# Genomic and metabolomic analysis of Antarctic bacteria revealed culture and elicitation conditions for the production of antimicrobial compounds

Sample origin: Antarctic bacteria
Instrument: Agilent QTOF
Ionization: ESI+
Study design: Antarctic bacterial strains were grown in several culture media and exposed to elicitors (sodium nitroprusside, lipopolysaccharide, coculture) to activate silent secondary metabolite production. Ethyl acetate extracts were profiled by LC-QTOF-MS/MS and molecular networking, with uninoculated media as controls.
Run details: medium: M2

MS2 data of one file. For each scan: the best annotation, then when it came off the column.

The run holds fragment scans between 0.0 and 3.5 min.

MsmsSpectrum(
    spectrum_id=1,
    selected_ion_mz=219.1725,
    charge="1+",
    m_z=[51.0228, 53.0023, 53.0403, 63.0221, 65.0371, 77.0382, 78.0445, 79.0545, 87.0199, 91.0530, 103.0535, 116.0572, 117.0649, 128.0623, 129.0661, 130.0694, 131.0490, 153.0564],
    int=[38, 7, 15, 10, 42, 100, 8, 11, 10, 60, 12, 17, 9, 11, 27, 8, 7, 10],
    annotation=["C4H3+", "C3HO+", "", "C5H3+", "C5H5+", "C6H5+", "", "C6H7+", "", "C7H7+", "C8H7+", "", "", "", "", "", "", ""]
)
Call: Ion formula C15H23O+; adduct and structure open. Estimated probability 0.99. It comes off at 105 s.

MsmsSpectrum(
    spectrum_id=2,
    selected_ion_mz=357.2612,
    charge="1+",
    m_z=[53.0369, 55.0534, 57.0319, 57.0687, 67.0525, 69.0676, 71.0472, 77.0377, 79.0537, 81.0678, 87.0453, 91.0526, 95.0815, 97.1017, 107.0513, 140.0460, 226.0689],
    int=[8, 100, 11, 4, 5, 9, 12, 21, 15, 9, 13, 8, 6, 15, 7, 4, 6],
    annotation=["C4H5+", "C4H7+", "C3H5O+", "", "C5H7+", "", "", "C6H5+", "C6H7+", "", "C4H7O2+", "C7H7+", "", "C7H13+", "", "", ""]
)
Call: Ion C20H37O5+, likely [M+H]+ of C20H36O5; structure open. Estimated probability 0.91. It comes off at 142 s.

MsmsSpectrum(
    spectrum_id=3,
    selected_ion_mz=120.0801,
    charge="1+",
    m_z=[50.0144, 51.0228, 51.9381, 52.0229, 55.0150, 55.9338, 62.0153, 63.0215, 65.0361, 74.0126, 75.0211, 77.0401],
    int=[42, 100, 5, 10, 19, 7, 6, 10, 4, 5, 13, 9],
    annotation=["", "C4H3+ (loss of C4H7N)", "", "", "", "", "", "C5H3+ (loss of C3H7N)", "", "", "", ""]
)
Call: Ion formula C8H10N+; adduct and structure open. Estimated probability 1.00. It comes off at 89 s.

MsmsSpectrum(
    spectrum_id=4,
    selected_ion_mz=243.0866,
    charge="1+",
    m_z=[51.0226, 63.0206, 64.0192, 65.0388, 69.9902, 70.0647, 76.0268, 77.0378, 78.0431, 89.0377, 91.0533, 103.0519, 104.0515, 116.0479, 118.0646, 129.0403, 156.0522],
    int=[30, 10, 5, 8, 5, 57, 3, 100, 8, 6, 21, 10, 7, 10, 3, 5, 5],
    annotation=["C4H3+", "", "", "C5H5+", "", "", "", "C6H5+", "", "C7H5+", "C7H7+", "", "", "C8H6N+", "C8H8N+", "", ""]
)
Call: [M+H]+ of C12H10N4O2. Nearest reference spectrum lumichrome, c12cc(C)c(C)cc1nc1c(O)nc(O)nc1n2; the fit is partial, so an isomer is as likely. It comes off at 77 s.

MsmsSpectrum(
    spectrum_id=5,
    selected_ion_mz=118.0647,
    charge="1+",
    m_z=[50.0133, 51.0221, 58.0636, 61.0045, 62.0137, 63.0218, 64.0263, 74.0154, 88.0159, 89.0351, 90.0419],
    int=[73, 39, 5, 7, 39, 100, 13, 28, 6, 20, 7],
    annotation=["", "C4H3+ (loss of C4H5N)", "", "", "", "C5H3+ (loss of C3H5N)", "", "", "", "", ""]
)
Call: Ion formula C8H8N+; adduct and structure open. Class: Indoles and derivatives. Estimated probability 1.00. It comes off at 84 s.

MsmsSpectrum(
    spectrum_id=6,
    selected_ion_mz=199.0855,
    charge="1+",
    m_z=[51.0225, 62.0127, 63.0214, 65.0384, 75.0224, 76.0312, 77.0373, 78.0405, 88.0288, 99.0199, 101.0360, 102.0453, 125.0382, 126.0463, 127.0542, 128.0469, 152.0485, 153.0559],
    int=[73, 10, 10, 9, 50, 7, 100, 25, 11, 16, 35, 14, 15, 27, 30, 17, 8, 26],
    annotation=["C4H3+", "", "C5H3+", "C5H5+", "", "", "C6H5+", "", "", "", "", "", "", "", "C10H7+ (loss of C2H4N2O)", "", "C11H6N+ (loss of CH5NO)", ""]
)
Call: Ion C12H11N2O+, likely [M+H]+ of C12H10N2O; structure open. Estimated probability 0.98. It comes off at 61 s.

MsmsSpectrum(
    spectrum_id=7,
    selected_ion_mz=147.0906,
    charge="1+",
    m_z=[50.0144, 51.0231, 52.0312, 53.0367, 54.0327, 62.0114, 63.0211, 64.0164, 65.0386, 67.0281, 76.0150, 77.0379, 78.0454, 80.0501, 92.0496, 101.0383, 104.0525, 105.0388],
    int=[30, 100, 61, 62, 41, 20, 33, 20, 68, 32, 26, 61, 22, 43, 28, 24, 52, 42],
    annotation=["", "C4H3+ (loss of C5H8N2)", "", "", "C3H4N+ (loss of C6H7N)", "", "C5H3+ (loss of C4H8N2)", "C4H2N+ (loss of C5H9N)", "C5H5+ (loss of C4H6N2)", "C3H3N2+ (loss of C6H8)", "", "C6H5+ (loss of C3H6N2)", "", "C5H6N+ (loss of C4H5N)", "C6H6N+ (loss of C3H5N)", "C8H5+ (loss of CH6N2)", "", ""]
)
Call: Ion C9H11N2+, likely [M+H]+ of C9H10N2; structure open. Estimated probability 1.00. It comes off at 41 s.
Structure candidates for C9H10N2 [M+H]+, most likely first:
0.44 Dimethylbenzimidazole, Cc1cc2nc[nH]c2cc1C
0.05 2-cyclohexylidenepropanedinitrile, N#CC(C#N)=C1CCCCC1
0.51 something else

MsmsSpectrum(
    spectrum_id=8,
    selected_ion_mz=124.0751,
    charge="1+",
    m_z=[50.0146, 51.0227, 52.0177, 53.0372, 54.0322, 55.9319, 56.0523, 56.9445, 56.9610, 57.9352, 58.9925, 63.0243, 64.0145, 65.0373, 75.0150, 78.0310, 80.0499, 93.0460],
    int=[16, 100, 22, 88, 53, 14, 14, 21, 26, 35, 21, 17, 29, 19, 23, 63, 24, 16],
    annotation=["", "C4H3+ (loss of C3H7NO)", "C3H2N+ (loss of C4H8O)", "C4H5+ (loss of C3H5NO)", "C3H4N+ (loss of C4H6O)", "", "", "", "", "", "", "C5H3+ (loss of C2H7NO)", "", "C5H5+ (loss of C2H5NO)", "", "", "C5H6N+ (loss of C2H4O)", ""]
)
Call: Ion C7H10NO+, likely [M+H]+ of C7H9NO; structure open. Estimated probability 0.94. It comes off at 35 s.
Structure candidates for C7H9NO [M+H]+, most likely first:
0.29 2-(Pyridin-2-yl)ethanol, OCCc1ccccn1
0.04 3-(2H-pyrrol-2-yl)prop-1-en-2-ol, C=C(O)CC1C=CC=N1
0.67 something else

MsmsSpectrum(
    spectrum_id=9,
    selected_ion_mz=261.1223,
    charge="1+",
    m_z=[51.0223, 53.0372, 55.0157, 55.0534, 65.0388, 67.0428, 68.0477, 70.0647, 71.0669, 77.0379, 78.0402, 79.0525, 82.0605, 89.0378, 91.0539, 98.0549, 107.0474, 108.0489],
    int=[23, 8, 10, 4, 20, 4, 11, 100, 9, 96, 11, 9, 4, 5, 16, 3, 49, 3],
    annotation=["C4H3+", "C4H5+", "", "C4H7+", "C5H5+", "", "C4H6N+", "C4H8N+", "", "C6H5+", "", "C6H7+", "", "C7H5+", "C7H7+", "", "C7H7O+", ""]
)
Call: cyclo(tyrosyl-prolyl), O=C1NC(Cc2ccc(O)cc2)C(=O)N2CCCC12 or a close isomer (C14H16N2O3, [M+H]+). Estimated probability 0.92. It comes off at 56 s.
Structure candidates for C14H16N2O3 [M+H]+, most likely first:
0.92 cyclo(tyrosyl-prolyl), O=C1NC(Cc2ccc(O)cc2)C(=O)N2CCCC12
0.08 something else

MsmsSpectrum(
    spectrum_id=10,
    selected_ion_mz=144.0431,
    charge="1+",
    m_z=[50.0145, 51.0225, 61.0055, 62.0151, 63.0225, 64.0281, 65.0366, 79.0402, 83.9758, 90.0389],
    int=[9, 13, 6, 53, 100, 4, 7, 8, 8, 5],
    annotation=["", "C4H3+ (loss of C5H3NO)", "", "", "C5H3+ (loss of C4H3NO)", "", "", "", "", ""]
)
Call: Ion formula C9H6NO+; adduct and structure open. Estimated probability 1.00. It comes off at 107 s.

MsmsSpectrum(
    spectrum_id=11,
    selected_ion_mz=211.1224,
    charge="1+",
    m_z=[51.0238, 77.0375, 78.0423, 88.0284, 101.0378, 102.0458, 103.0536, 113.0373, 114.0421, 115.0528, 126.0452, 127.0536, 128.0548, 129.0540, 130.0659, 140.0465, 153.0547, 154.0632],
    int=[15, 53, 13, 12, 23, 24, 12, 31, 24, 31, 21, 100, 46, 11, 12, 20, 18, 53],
    annotation=["C4H3+", "C6H5+", "", "", "C8H5+", "", "C8H7+", "C9H5+ (loss of C5H10N2)", "", "C9H7+ (loss of C5H8N2)", "", "C10H7+ (loss of C4H8N2)", "", "", "C9H8N+ (loss of C5H7N)", "", "", "C11H8N+ (loss of C3H7N)"]
)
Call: Ion C14H15N2+, likely [M+H]+ of C14H14N2; structure open. Estimated probability 0.95. It comes off at 79 s.
Structure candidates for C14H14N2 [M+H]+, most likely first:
0.41 1-propyl-9H-pyrido[3,4-b]indole, CCCc1nccc2c1[nH]c1ccccc12
0.59 something else

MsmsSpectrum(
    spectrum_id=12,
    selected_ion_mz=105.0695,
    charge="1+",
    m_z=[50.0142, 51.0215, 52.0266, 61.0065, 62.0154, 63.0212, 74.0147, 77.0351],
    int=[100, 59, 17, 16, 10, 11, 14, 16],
    annotation=["", "C4H3+ (loss of C4H6)", "", "", "", "C5H3+ (loss of C3H6)", "", ""]
)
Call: Ion formula C8H9+; adduct and structure open. Estimated probability 1.00. It comes off at 85 s.

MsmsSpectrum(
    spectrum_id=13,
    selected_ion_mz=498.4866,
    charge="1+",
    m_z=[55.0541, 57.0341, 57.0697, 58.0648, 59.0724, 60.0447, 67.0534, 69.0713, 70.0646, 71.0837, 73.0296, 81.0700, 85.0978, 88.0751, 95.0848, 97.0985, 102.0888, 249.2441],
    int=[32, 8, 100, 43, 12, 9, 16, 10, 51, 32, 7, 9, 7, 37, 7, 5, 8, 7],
    annotation=["C4H7+", "C3H5O+", "C4H9+", "", "", "", "C5H7+", "C5H9+", "", "C5H11+", "C3H5O2+", "C6H9+", "", "", "C7H11+", "", "", ""]
)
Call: Ion formula C31H64NO3+; adduct and structure open. Estimated probability 0.93. It comes off at 154 s.

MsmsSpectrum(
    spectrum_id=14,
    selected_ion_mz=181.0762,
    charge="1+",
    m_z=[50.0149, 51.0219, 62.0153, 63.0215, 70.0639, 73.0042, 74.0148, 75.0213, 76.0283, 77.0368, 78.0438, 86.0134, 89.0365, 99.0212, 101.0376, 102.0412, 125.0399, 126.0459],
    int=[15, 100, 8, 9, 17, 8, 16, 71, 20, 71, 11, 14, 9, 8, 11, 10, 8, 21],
    annotation=["", "C4H3+", "", "C5H3+", "", "", "", "", "", "C6H5+", "", "", "", "", "C8H5+ (loss of C4H4N2)", "", "", ""]
)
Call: Ion formula C12H9N2+; adduct and structure open. Estimated probability 0.96. It comes off at 61 s.

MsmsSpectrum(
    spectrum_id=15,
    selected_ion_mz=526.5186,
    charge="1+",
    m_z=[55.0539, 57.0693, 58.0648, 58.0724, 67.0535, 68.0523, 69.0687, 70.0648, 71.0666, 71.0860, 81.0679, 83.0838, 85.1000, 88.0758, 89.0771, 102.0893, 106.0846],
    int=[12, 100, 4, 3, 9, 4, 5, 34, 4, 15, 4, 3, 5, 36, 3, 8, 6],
    annotation=["C4H7+", "C4H9+", "", "", "C5H7+", "", "C5H9+", "", "", "C5H11+", "", "", "C6H13+", "", "", "", ""]
)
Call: Ion formula C33H68NO3+; adduct and structure open. Estimated probability 0.96. It comes off at 176 s.

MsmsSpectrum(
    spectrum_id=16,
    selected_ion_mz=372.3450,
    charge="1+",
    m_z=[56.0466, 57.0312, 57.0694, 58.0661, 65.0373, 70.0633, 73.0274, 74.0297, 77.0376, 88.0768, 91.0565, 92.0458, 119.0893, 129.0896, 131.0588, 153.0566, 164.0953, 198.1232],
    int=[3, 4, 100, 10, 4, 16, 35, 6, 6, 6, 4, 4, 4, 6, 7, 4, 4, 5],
    annotation=["", "", "C4H9+", "C3H8N+", "C5H5+", "C4H8N+", "C3H5O2+", "", "C6H5+", "C4H10NO+", "", "", "", "C7H13O2+", "", "", "", ""]
)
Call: Ion formula C22H46NO3+; adduct and structure open. Class: Fatty Acyls. Estimated probability 0.99. It comes off at 152 s.
